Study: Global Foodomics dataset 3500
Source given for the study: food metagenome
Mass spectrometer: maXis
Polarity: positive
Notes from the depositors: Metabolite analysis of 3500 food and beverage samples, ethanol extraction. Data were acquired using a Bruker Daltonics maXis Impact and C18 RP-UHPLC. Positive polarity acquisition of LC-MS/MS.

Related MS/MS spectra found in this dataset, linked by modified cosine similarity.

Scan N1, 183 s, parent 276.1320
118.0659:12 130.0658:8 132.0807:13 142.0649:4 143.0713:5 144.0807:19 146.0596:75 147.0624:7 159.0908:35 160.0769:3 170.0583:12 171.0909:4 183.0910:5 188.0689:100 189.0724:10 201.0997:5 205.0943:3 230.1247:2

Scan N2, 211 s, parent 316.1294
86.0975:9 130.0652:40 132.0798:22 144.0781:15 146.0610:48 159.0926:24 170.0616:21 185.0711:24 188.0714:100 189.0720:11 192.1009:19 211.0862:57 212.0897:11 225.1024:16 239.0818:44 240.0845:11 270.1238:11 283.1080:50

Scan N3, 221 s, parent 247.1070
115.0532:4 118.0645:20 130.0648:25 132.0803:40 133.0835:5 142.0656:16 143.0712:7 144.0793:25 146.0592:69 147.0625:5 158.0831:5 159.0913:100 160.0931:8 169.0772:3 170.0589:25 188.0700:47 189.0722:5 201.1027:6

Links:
N1 - N3: 29.0249 (+CH3N)
N2 - N3: 69.0224 (+C3H3NO)

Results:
N3: C13H14N2O3, seen as [M+H]+. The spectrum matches N-Acetyltryptophan, N(C(C)=O)C(Cc1c[nH]c2ccccc12)C(=O)O (MSI level 2). (Carboxylic acids and derivatives)
N1: analog of N3 with +CH3N: C14H17N3O3 as [M+H]+ (level 3).
N2: Main product ions: 239.0818 C14H11N2O2+, 188.0714 C11H10NO2+, 146.0610 C9H8NO+, 130.0652 C9H8N+. Ion formula probably C16H18N3O4+. Estimated probability 0.70.
